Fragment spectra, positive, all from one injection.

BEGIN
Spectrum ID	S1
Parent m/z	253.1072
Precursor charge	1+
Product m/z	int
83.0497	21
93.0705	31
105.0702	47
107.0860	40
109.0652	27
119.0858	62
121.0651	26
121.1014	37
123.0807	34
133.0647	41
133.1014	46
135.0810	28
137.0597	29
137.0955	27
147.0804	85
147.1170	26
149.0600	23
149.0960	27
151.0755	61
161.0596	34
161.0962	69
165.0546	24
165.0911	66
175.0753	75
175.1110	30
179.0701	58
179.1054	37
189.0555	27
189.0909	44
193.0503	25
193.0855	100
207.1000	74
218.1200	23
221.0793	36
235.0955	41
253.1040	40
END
Composition C13H17O5+; not identified further. Retention 4.2 min.
Peak formulas, by exact mass: 83.0497 C5H7O+ | 93.0705 C7H9+ | 105.0702 C8H9+ | 107.0860 C8H11+ | 109.0652 C7H9O+ | 119.0858 C9H11+ | 121.0651 C8H9O+ | 121.1014 C9H13+ | 123.0807 C8H11O+ | 133.0647 C9H9O+ | 133.1014 C10H13+ | 135.0810 C9H11O+ | 137.0597 C8H9O2+ | 137.0955 C9H13O+ | 147.0804 C10H11O+ | 147.1170 C11H15+ | 149.0600 C9H9O2+ | 149.0960 C10H13O+ | 151.0755 C9H11O2+ | 161.0596 C10H9O2+ (C3H8O3 lost) | 161.0962 C11H13O+ (C2H4O4 lost) | 165.0546 C9H9O3+ (C4H8O2 lost) | 165.0911 C10H13O2+ (C3H4O3 lost) | 175.0753 C11H11O2+ (C2H6O3 lost) | 179.0701 C10H11O3+ (C3H6O2 lost) | 189.0555 C11H9O3+ (C2H8O2 lost) | 189.0909 C12H13O2+ (CH2O2 + H2O lost) | 193.0503 C10H9O4+ (C3H8O lost) | 193.0855 C11H13O3+ (C2H4O2 lost)

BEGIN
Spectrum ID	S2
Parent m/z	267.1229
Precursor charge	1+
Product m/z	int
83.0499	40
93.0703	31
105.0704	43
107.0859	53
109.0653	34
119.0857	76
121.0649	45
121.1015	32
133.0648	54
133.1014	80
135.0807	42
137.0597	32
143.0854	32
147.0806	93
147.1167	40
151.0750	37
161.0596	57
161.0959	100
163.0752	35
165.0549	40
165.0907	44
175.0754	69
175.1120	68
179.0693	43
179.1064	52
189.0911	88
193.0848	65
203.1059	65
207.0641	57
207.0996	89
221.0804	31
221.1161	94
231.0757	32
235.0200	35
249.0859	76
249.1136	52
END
Composition C14H19O5+; not identified further. Retention 4.1 min.
Peak formulas, by exact mass: 83.0499 C5H7O+ | 93.0703 C7H9+ | 105.0704 C8H9+ | 107.0859 C8H11+ | 109.0653 C7H9O+ | 119.0857 C9H11+ | 121.0649 C8H9O+ | 121.1015 C9H13+ | 133.0648 C9H9O+ | 133.1014 C10H13+ | 135.0807 C9H11O+ | 137.0597 C8H9O2+ | 143.0854 C11H11+ | 147.0806 C10H11O+ | 147.1167 C11H15+ | 151.0750 C9H11O2+ | 161.0596 C10H9O2+ | 161.0959 C11H13O+ | 163.0752 C10H11O2+ | 165.0549 C9H9O3+ | 165.0907 C10H13O2+ | 175.0754 C11H11O2+ (C3H8O3 lost) | 175.1120 C12H15O+ (C2H4O4 lost) | 179.1064 C11H15O2+ (C3H4O3 lost) | 189.0911 C12H13O2+ (C2H6O3 lost) | 249.1136 C14H17O4+ (H2O lost)

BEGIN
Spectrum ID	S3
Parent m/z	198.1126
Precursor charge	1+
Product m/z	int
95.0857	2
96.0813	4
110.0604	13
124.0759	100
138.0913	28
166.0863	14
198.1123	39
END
C10H16NO3+; most likely C10H15NO3 as [M+H]+. No structure assigned. Retention 4.1 min.
Peak formulas, by exact mass: 96.0813 C6H10N+ | 110.0604 C6H8NO+ (C4H8O2 lost) | 124.0759 C7H10NO+ (C3H6O2 lost) | 138.0913 C8H12NO+ (C2H4O2 lost) | 166.0863 C9H12NO2+ (CH4O lost) | 198.1123 precursor

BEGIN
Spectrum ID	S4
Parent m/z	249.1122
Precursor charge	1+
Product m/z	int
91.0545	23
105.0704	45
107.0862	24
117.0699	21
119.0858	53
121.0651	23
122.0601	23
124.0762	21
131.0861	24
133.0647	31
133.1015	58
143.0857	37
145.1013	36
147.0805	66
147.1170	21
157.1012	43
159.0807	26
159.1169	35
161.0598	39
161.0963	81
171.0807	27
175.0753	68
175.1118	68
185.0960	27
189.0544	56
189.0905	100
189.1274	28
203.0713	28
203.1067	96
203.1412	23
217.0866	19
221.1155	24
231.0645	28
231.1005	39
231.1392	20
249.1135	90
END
Composition C14H17O4+; not identified further. Retention 4.4 min.
Peak formulas, by exact mass: 91.0545 C7H7+ | 105.0704 C8H9+ | 107.0862 C8H11+ | 117.0699 C9H9+ | 119.0858 C9H11+ | 121.0651 C8H9O+ | 131.0861 C10H11+ | 133.0647 C9H9O+ | 133.1015 C10H13+ | 143.0857 C11H11+ | 145.1013 C11H13+ | 147.0805 C10H11O+ | 147.1170 C11H15+ | 157.1012 C12H13+ (C2H4O4 lost) | 159.0807 C11H11O+ (C3H6O3 lost) | 159.1169 C12H15+ (C2H2O4 lost) | 161.0598 C10H9O2+ (C4H8O2 lost) | 161.0963 C11H13O+ (C3H4O3 lost) | 171.0807 C12H11O+ (C2H6O3 lost) | 175.0753 C11H11O2+ (C3H6O2 lost) | 175.1118 C12H15O+ (C2H2O3 lost) | 185.0960 C13H13O+ (CH2O2 + H2O lost) | 189.0544 C11H9O3+ (C3H8O lost) | 189.0905 C12H13O2+ (C2H4O2 lost) | 203.0713 C12H11O3+ (C2H6O lost) | 203.1067 C13H15O2+ (CH2O2 lost) | 217.0866 C13H13O3+ (CH4O lost) | 249.1135 precursor

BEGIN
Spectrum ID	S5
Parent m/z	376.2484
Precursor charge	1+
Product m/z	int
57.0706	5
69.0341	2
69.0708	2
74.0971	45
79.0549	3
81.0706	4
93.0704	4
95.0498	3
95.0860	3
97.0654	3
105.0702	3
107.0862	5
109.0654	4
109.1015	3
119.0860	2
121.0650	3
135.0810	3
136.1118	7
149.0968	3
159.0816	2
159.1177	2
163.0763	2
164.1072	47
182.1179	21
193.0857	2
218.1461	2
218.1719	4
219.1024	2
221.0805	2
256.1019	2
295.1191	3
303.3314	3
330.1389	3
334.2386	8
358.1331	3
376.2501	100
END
Composition C22H34NO4+; not identified further. Retention 4.1 min.
Peak formulas, by exact mass: 57.0706 C4H9+ | 69.0341 C4H5O+ | 69.0708 C5H9+ | 74.0971 C4H12N+ | 79.0549 C6H7+ | 81.0706 C6H9+ | 93.0704 C7H9+ | 95.0498 C6H7O+ | 95.0860 C7H11+ | 97.0654 C6H9O+ | 105.0702 C8H9+ | 107.0862 C8H11+ | 109.0654 C7H9O+ | 109.1015 C8H13+ | 119.0860 C9H11+ | 121.0650 C8H9O+ | 135.0810 C9H11O+ | 136.1118 C9H14N+ | 149.0968 C10H13O+ | 159.0816 C11H11O+ | 159.1177 C12H15+ | 163.0763 C10H11O2+ | 164.1072 C10H14NO+ | 182.1179 C10H16NO2+ | 193.0857 C11H13O3+ | 219.1024 C13H15O3+ | 221.0805 C12H13O4+ | 334.2386 C20H32NO3+ (C2H2O lost) | 376.2501 precursor

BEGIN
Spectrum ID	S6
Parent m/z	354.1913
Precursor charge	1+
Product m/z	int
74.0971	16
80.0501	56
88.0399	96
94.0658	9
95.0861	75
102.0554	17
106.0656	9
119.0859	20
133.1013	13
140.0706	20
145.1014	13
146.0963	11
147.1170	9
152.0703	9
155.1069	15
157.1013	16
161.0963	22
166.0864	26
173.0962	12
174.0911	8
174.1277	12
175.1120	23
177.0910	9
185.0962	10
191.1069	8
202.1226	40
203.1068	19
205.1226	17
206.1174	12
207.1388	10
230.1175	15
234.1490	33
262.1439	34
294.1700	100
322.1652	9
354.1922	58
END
C18H28NO6+; most likely C18H27NO6 as [M+H]+. No structure assigned. Retention 4.2 min.
Peak formulas, by exact mass: 74.0971 C4H12N+ | 80.0501 C5H6N+ | 88.0399 C3H6NO2+ | 94.0658 C6H8N+ | 95.0861 C7H11+ | 102.0554 C4H8NO2+ | 106.0656 C7H8N+ | 119.0859 C9H11+ | 133.1013 C10H13+ | 140.0706 C7H10NO2+ | 145.1014 C11H13+ | 146.0963 C10H12N+ | 147.1170 C11H15+ | 152.0703 C8H10NO2+ | 155.1069 C9H15O2+ | 157.1013 C12H13+ | 161.0963 C11H13O+ | 166.0864 C9H12NO2+ | 173.0962 C12H13O+ | 174.0911 C11H12NO+ | 174.1277 C12H16N+ | 175.1120 C12H15O+ | 177.0910 C11H13O2+ | 185.0962 C13H13O+ | 191.1069 C12H15O2+ | 202.1226 C13H16NO+ | 203.1068 C13H15O2+ | 205.1226 C13H17O2+ | 206.1174 C12H16NO2+ | 207.1388 C13H19O2+ | 234.1490 C14H20NO2+ | 262.1439 C15H20NO3+ (C3H8O3 lost) | 294.1700 C16H24NO4+ (C2H4O2 lost) | 322.1652 C17H24NO5+ (CH4O lost) | 354.1922 precursor
Candidates for C18H27NO6 [M+H]+, with the chance of each: COC(=O)CC1C(C(C)=CC=CC(C)C(=O)OC)CNC1C(=O)OC (in silico) (0.14) | other (0.86)

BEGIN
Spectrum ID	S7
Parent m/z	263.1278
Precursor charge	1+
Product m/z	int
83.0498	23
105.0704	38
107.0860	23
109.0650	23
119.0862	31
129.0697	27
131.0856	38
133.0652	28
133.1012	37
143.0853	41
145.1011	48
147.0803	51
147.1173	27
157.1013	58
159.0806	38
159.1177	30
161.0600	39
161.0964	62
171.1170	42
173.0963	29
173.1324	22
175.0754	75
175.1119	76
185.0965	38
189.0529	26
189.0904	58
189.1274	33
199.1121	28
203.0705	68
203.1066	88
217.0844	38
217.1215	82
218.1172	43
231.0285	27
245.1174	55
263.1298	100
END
Composition C15H19O4+; not identified further. Retention 4.5 min.
Peak formulas, by exact mass: 83.0498 C5H7O+ | 105.0704 C8H9+ | 107.0860 C8H11+ | 109.0650 C7H9O+ | 119.0862 C9H11+ | 129.0697 C10H9+ | 131.0856 C10H11+ | 133.0652 C9H9O+ | 133.1012 C10H13+ | 143.0853 C11H11+ | 145.1011 C11H13+ | 147.0803 C10H11O+ | 147.1173 C11H15+ | 157.1013 C12H13+ | 159.0806 C11H11O+ | 159.1177 C12H15+ | 161.0600 C10H9O2+ | 161.0964 C11H13O+ | 171.1170 C13H15+ (C2H4O4 lost) | 173.0963 C12H13O+ (C3H6O3 lost) | 173.1324 C13H17+ (C2H2O4 lost) | 175.0754 C11H11O2+ (C4H8O2 lost) | 175.1119 C12H15O+ (C3H4O3 lost) | 185.0965 C13H13O+ (C2H6O3 lost) | 189.1274 C13H17O+ (C2H2O3 lost) | 199.1121 C14H15O+ (CH2O2 + H2O lost) | 203.0705 C12H11O3+ (C3H8O lost) | 203.1066 C13H15O2+ (C2H4O2 lost) | 245.1174 C15H17O3+ (H2O lost) | 263.1298 precursor

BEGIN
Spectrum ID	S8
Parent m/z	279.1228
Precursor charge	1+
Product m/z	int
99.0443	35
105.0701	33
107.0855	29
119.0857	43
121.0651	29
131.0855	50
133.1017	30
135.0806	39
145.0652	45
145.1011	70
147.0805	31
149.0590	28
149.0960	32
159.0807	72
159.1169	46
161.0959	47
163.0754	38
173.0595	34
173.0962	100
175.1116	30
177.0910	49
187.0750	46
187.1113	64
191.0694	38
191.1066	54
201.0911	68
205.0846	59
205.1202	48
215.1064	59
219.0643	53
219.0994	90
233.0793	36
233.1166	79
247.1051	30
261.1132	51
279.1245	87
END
Composition C15H19O5+; not identified further. Retention 4.3 min.
Peak formulas, by exact mass: 99.0443 C5H7O2+ | 105.0701 C8H9+ | 107.0855 C8H11+ | 119.0857 C9H11+ | 121.0651 C8H9O+ | 131.0855 C10H11+ | 133.1017 C10H13+ | 135.0806 C9H11O+ | 145.0652 C10H9O+ | 145.1011 C11H13+ | 147.0805 C10H11O+ | 149.0960 C10H13O+ | 159.0807 C11H11O+ | 159.1169 C12H15+ | 161.0959 C11H13O+ | 163.0754 C10H11O2+ | 173.0595 C11H9O2+ | 173.0962 C12H13O+ | 175.1116 C12H15O+ | 177.0910 C11H13O2+ | 187.0750 C12H11O2+ (C3H8O3 lost) | 187.1113 C13H15O+ (C2H4O4 lost) | 191.1066 C12H15O2+ (C3H4O3 lost) | 201.0911 C13H13O2+ (C2H6O3 lost) | 215.1064 C14H15O2+ (CH2O2 + H2O lost) | 261.1132 C15H17O4+ (H2O lost) | 279.1245 precursor

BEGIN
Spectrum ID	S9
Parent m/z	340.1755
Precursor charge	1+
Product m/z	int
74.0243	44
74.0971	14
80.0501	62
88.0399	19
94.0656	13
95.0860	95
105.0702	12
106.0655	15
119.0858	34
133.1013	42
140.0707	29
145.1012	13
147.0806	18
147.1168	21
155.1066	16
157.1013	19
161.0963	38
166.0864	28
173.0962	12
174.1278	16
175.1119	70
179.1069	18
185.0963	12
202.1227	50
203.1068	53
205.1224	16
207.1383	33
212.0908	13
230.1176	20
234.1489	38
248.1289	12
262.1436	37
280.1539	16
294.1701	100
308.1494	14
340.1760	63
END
C17H26NO6+; most likely C17H25NO6 as [M+H]+. No structure assigned. Likely class: Carboxylic acids and derivatives. Retention 4.3 min.
Peak formulas, by exact mass: 74.0243 C2H4NO2+ | 74.0971 C4H12N+ | 80.0501 C5H6N+ | 88.0399 C3H6NO2+ | 94.0656 C6H8N+ | 95.0860 C7H11+ | 105.0702 C8H9+ | 106.0655 C7H8N+ | 119.0858 C9H11+ | 133.1013 C10H13+ | 140.0707 C7H10NO2+ | 145.1012 C11H13+ | 147.0806 C10H11O+ | 147.1168 C11H15+ | 155.1066 C9H15O2+ | 157.1013 C12H13+ | 161.0963 C11H13O+ | 166.0864 C9H12NO2+ | 173.0962 C12H13O+ | 174.1278 C12H16N+ | 175.1119 C12H15O+ | 179.1069 C11H15O2+ | 185.0963 C13H13O+ | 202.1227 C13H16NO+ | 203.1068 C13H15O2+ | 205.1224 C13H17O2+ | 207.1383 C13H19O2+ | 230.1176 C14H16NO2+ | 234.1489 C14H20NO2+ | 248.1289 C14H18NO3+ (C3H8O3 lost) | 262.1436 C15H20NO3+ (C2H6O3 lost) | 294.1701 C16H24NO4+ (CH2O2 lost) | 308.1494 C16H22NO5+ (CH4O lost) | 340.1760 precursor

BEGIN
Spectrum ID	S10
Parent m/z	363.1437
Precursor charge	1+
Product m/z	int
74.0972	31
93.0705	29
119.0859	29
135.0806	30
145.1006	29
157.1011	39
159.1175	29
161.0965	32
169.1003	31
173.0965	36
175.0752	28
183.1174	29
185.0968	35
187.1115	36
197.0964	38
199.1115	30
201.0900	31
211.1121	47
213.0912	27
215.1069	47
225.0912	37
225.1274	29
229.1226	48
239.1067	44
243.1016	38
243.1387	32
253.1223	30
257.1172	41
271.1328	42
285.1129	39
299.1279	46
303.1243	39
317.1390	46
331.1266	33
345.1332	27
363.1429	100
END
C19H23O7+; most likely C19H22O7 as [M+H]+. No structure assigned. Retention 4.7 min.
Peak formulas, by exact mass: 93.0705 C7H9+ | 119.0859 C9H11+ | 135.0806 C9H11O+ | 145.1006 C11H13+ | 157.1011 C12H13+ | 159.1175 C12H15+ | 161.0965 C11H13O+ | 173.0965 C12H13O+ | 175.0752 C11H11O2+ | 183.1174 C14H15+ | 185.0968 C13H13O+ | 187.1115 C13H15O+ | 197.0964 C14H13O+ | 199.1115 C14H15O+ | 211.1121 C15H15O+ | 213.0912 C14H13O2+ | 215.1069 C14H15O2+ | 225.0912 C15H13O2+ | 225.1274 C16H17O+ | 229.1226 C15H17O2+ | 239.1067 C16H15O2+ | 243.1016 C15H15O3+ | 243.1387 C16H19O2+ | 253.1223 C17H17O2+ | 257.1172 C16H17O3+ | 271.1328 C17H19O3+ (C2H4O4 lost) | 285.1129 C17H17O4+ (C2H6O3 lost) | 299.1279 C18H19O4+ (CH2O2 + H2O lost) | 303.1243 C17H19O5+ (C2H4O2 lost) | 317.1390 C18H21O5+ (CH2O2 lost) | 345.1332 C19H21O6+ (H2O lost) | 363.1429 precursor
Candidates for C19H22O7 [M+H]+, with the chance of each: Nagilactone C, CC(C)c1oc(=O)cc2c1C(O)C1OC(=O)C3(C)C(O)C4OC4C2(C)C13 (0.28) | other (0.72)

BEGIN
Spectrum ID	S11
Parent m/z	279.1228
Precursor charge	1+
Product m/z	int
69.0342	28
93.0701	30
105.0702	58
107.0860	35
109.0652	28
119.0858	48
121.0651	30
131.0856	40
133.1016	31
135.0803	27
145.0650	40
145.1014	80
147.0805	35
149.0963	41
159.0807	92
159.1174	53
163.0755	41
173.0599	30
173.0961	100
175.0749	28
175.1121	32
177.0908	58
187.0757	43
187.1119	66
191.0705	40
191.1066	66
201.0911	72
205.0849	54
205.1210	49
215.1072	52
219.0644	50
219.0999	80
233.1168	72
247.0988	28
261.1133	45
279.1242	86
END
Composition C15H19O5+; not identified further. Retention 4.8 min.
Peak formulas, by exact mass: 69.0342 C4H5O+ | 93.0701 C7H9+ | 105.0702 C8H9+ | 107.0860 C8H11+ | 109.0652 C7H9O+ | 119.0858 C9H11+ | 121.0651 C8H9O+ | 131.0856 C10H11+ | 133.1016 C10H13+ | 135.0803 C9H11O+ | 145.0650 C10H9O+ | 145.1014 C11H13+ | 147.0805 C10H11O+ | 149.0963 C10H13O+ | 159.0807 C11H11O+ | 159.1174 C12H15+ | 163.0755 C10H11O2+ | 173.0599 C11H9O2+ | 173.0961 C12H13O+ | 175.0749 C11H11O2+ | 175.1121 C12H15O+ | 177.0908 C11H13O2+ | 187.0757 C12H11O2+ (C3H8O3 lost) | 187.1119 C13H15O+ (C2H4O4 lost) | 191.0705 C11H11O3+ (C4H8O2 lost) | 191.1066 C12H15O2+ (C3H4O3 lost) | 201.0911 C13H13O2+ (C2H6O3 lost) | 215.1072 C14H15O2+ (CH2O2 + H2O lost) | 261.1133 C15H17O4+ (H2O lost) | 279.1242 precursor

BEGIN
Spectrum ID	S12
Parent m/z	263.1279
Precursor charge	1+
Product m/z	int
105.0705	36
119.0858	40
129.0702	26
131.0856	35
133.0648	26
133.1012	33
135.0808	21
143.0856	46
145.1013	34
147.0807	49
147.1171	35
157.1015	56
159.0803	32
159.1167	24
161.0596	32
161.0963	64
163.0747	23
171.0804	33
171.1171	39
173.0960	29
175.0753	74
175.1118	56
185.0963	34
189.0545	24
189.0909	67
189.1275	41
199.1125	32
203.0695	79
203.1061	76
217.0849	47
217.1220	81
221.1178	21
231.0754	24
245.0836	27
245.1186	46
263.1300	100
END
Composition C15H19O4+; not identified further. Retention 4.3 min.
Peak formulas, by exact mass: 105.0705 C8H9+ | 119.0858 C9H11+ | 129.0702 C10H9+ | 131.0856 C10H11+ | 133.0648 C9H9O+ | 133.1012 C10H13+ | 135.0808 C9H11O+ | 143.0856 C11H11+ | 145.1013 C11H13+ | 147.0807 C10H11O+ | 147.1171 C11H15+ | 157.1015 C12H13+ | 159.0803 C11H11O+ | 159.1167 C12H15+ | 161.0596 C10H9O2+ | 161.0963 C11H13O+ | 171.0804 C12H11O+ (C3H8O3 lost) | 171.1171 C13H15+ (C2H4O4 lost) | 173.0960 C12H13O+ (C3H6O3 lost) | 175.0753 C11H11O2+ (C4H8O2 lost) | 175.1118 C12H15O+ (C3H4O3 lost) | 185.0963 C13H13O+ (C2H6O3 lost) | 189.0545 C11H9O3+ (C4H10O lost) | 189.0909 C12H13O2+ (C3H6O2 lost) | 189.1275 C13H17O+ (C2H2O3 lost) | 199.1125 C14H15O+ (CH2O2 + H2O lost) | 217.1220 C14H17O2+ (CH2O2 lost) | 221.1178 C13H17O3+ (C2H2O lost) | 245.1186 C15H17O3+ (H2O lost) | 263.1300 precursor

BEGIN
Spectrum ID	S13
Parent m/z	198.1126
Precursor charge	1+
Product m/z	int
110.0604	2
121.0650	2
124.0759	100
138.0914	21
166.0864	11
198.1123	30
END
C10H16NO3+; most likely C10H15NO3 as [M+H]+. No structure assigned. Retention 4.2 min.
Peak formulas, by exact mass: 124.0759 C7H10NO+ (C3H6O2 lost) | 138.0914 C8H12NO+ (C2H4O2 lost) | 166.0864 C9H12NO2+ (CH4O lost) | 198.1123 precursor

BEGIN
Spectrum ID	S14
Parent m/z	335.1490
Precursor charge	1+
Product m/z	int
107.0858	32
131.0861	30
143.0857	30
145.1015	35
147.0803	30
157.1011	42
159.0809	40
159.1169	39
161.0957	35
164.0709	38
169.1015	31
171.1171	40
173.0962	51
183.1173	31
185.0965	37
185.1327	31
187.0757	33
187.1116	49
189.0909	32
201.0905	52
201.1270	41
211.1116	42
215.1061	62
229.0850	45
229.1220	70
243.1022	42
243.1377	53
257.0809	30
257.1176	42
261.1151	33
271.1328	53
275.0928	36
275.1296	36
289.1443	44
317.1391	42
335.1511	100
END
Composition C18H23O6+; not identified further. Retention 4.6 min.
Peak formulas, by exact mass: 107.0858 C8H11+ | 131.0861 C10H11+ | 143.0857 C11H11+ | 145.1015 C11H13+ | 147.0803 C10H11O+ | 157.1011 C12H13+ | 159.0809 C11H11O+ | 159.1169 C12H15+ | 161.0957 C11H13O+ | 169.1015 C13H13+ | 171.1171 C13H15+ | 173.0962 C12H13O+ | 183.1173 C14H15+ | 185.0965 C13H13O+ | 185.1327 C14H17+ | 187.0757 C12H11O2+ | 187.1116 C13H15O+ | 189.0909 C12H13O2+ | 201.0905 C13H13O2+ | 201.1270 C14H17O+ | 211.1116 C15H15O+ | 229.1220 C15H17O2+ | 243.1022 C15H15O3+ (C3H8O3 lost) | 243.1377 C16H19O2+ (C2H4O4 lost) | 257.0809 C15H13O4+ (C3H10O2 lost) | 257.1176 C16H17O3+ (C2H6O3 lost) | 271.1328 C17H19O3+ (CH2O2 + H2O lost) | 275.0928 C15H15O5+ (C3H8O lost) | 289.1443 C17H21O4+ (CH2O2 lost) | 317.1391 C18H21O5+ (H2O lost) | 335.1511 precursor

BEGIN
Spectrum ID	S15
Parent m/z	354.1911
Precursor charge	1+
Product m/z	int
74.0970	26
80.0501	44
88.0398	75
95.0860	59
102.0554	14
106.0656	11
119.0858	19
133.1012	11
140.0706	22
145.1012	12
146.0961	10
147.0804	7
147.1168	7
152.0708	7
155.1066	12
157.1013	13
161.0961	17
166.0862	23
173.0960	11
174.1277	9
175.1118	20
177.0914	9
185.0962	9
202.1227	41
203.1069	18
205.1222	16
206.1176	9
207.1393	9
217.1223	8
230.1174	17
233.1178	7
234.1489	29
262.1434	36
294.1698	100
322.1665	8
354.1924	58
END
C18H28NO6+; most likely C18H27NO6 as [M+H]+. No structure assigned. Retention 4.3 min.
Peak formulas, by exact mass: 74.0970 C4H12N+ | 80.0501 C5H6N+ | 88.0398 C3H6NO2+ | 95.0860 C7H11+ | 102.0554 C4H8NO2+ | 106.0656 C7H8N+ | 119.0858 C9H11+ | 133.1012 C10H13+ | 140.0706 C7H10NO2+ | 145.1012 C11H13+ | 146.0961 C10H12N+ | 147.0804 C10H11O+ | 147.1168 C11H15+ | 152.0708 C8H10NO2+ | 155.1066 C9H15O2+ | 157.1013 C12H13+ | 161.0961 C11H13O+ | 166.0862 C9H12NO2+ | 173.0960 C12H13O+ | 174.1277 C12H16N+ | 175.1118 C12H15O+ | 177.0914 C11H13O2+ | 185.0962 C13H13O+ | 202.1227 C13H16NO+ | 203.1069 C13H15O2+ | 205.1222 C13H17O2+ | 206.1176 C12H16NO2+ | 207.1393 C13H19O2+ | 217.1223 C14H17O2+ | 233.1178 C14H17O3+ | 234.1489 C14H20NO2+ | 262.1434 C15H20NO3+ (C3H8O3 lost) | 294.1698 C16H24NO4+ (C2H4O2 lost) | 322.1665 C17H24NO5+ (CH4O lost) | 354.1924 precursor
Candidates for C18H27NO6 [M+H]+, with the chance of each: COC(=O)CC1C(C(C)=CC=CC(C)C(=O)OC)CNC1C(=O)OC (in silico) (0.14) | other (0.86)

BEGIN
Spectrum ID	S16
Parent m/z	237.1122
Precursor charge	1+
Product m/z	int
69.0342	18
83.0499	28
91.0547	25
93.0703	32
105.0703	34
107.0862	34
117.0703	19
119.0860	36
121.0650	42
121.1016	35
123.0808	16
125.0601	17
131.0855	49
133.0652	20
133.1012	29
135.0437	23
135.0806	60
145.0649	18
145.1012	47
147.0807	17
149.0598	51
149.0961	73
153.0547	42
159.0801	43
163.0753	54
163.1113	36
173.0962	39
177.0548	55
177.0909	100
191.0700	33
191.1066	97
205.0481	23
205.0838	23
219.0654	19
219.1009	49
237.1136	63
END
Composition C13H17O4+; not identified further. Retention 4.3 min.
Peak formulas, by exact mass: 69.0342 C4H5O+ | 83.0499 C5H7O+ | 91.0547 C7H7+ | 93.0703 C7H9+ | 105.0703 C8H9+ | 107.0862 C8H11+ | 117.0703 C9H9+ | 119.0860 C9H11+ | 121.0650 C8H9O+ | 121.1016 C9H13+ | 123.0808 C8H11O+ | 125.0601 C7H9O2+ | 131.0855 C10H11+ | 133.0652 C9H9O+ | 133.1012 C10H13+ | 135.0437 C8H7O2+ | 135.0806 C9H11O+ | 145.0649 C10H9O+ (C3H8O3 lost) | 145.1012 C11H13+ (C2H4O4 lost) | 147.0807 C10H11O+ (C3H6O3 lost) | 149.0598 C9H9O2+ (C4H8O2 lost) | 149.0961 C10H13O+ (C3H4O3 lost) | 153.0547 C8H9O3+ (C5H8O lost) | 159.0801 C11H11O+ (C2H6O3 lost) | 163.0753 C10H11O2+ (C3H6O2 lost) | 163.1113 C11H15O+ (C2H2O3 lost) | 173.0962 C12H13O+ (CH2O2 + H2O lost) | 177.0548 C10H9O3+ (C3H8O lost) | 177.0909 C11H13O2+ (C2H4O2 lost) | 191.0700 C11H11O3+ (C2H6O lost) | 191.1066 C12H15O2+ (CH2O2 lost) | 237.1136 precursor

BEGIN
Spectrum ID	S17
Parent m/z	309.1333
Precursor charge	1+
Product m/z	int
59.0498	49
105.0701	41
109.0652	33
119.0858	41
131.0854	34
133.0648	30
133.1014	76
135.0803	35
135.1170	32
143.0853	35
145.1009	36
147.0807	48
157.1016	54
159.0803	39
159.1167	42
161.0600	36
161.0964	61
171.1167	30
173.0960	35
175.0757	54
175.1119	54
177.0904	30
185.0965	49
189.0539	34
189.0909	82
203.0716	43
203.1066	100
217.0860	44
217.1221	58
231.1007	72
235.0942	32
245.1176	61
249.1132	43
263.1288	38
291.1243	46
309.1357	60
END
C16H21O6+; most likely C16H20O6 as [M+H]+. No structure assigned. Retention 4.8 min.
Peak formulas, by exact mass: 59.0498 C3H7O+ | 105.0701 C8H9+ | 109.0652 C7H9O+ | 119.0858 C9H11+ | 131.0854 C10H11+ | 133.0648 C9H9O+ | 133.1014 C10H13+ | 135.0803 C9H11O+ | 135.1170 C10H15+ | 143.0853 C11H11+ | 145.1009 C11H13+ | 147.0807 C10H11O+ | 157.1016 C12H13+ | 159.0803 C11H11O+ | 159.1167 C12H15+ | 161.0600 C10H9O2+ | 161.0964 C11H13O+ | 171.1167 C13H15+ | 173.0960 C12H13O+ | 175.0757 C11H11O2+ | 175.1119 C12H15O+ | 185.0965 C13H13O+ | 189.0909 C12H13O2+ | 203.0716 C12H11O3+ | 203.1066 C13H15O2+ | 217.0860 C13H13O3+ (C3H8O3 lost) | 217.1221 C14H17O2+ (C2H4O4 lost) | 245.1176 C15H17O3+ (CH2O2 + H2O lost) | 249.1132 C14H17O4+ (C2H4O2 lost) | 263.1288 C15H19O4+ (CH2O2 lost) | 291.1243 C16H19O5+ (H2O lost) | 309.1357 precursor

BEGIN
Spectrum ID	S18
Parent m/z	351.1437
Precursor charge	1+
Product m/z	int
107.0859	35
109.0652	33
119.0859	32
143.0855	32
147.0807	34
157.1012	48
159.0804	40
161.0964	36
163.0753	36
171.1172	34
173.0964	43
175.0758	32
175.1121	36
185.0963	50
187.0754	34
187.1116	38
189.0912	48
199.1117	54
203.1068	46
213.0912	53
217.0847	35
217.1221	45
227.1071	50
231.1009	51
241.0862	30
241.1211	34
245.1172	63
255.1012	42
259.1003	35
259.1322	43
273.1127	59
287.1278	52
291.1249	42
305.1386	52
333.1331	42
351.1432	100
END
C18H23O7+; most likely C18H22O7 as [M+H]+. No structure assigned. Retention 4.7 min.
Peak formulas, by exact mass: 107.0859 C8H11+ | 109.0652 C7H9O+ | 119.0859 C9H11+ | 143.0855 C11H11+ | 147.0807 C10H11O+ | 157.1012 C12H13+ | 159.0804 C11H11O+ | 161.0964 C11H13O+ | 163.0753 C10H11O2+ | 171.1172 C13H15+ | 173.0964 C12H13O+ | 175.0758 C11H11O2+ | 175.1121 C12H15O+ | 185.0963 C13H13O+ | 187.0754 C12H11O2+ | 187.1116 C13H15O+ | 189.0912 C12H13O2+ | 199.1117 C14H15O+ | 203.1068 C13H15O2+ | 213.0912 C14H13O2+ | 217.1221 C14H17O2+ | 227.1071 C15H15O2+ | 241.0862 C15H13O3+ | 245.1172 C15H17O3+ | 273.1127 C16H17O4+ (C2H6O3 lost) | 287.1278 C17H19O4+ (CH2O2 + H2O lost) | 305.1386 C17H21O5+ (CH2O2 lost) | 333.1331 C18H21O6+ (H2O lost) | 351.1432 precursor
Candidates for C18H22O7 [M+H]+, with the chance of each: CC1C(=O)OC2CC34C5CC(C(C)(C)C)C3C(=O)OC4(C(=O)O5)C21O (0.15) | CC(C)C1OC(=O)C2=C1C(O)C1OC(=O)C3(C)C(O)C4OC4C2(C)C13 (0.07) | other (0.78)

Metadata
Source given for the study: environmental samples
Instrument: Q Exactive HF
Preparation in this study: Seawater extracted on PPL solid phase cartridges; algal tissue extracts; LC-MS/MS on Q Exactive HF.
Setting: kelp forest site 1
Material: seawater dissolved organic matter
Water position: Benthos
Extract: PPL solid phase extraction
Project: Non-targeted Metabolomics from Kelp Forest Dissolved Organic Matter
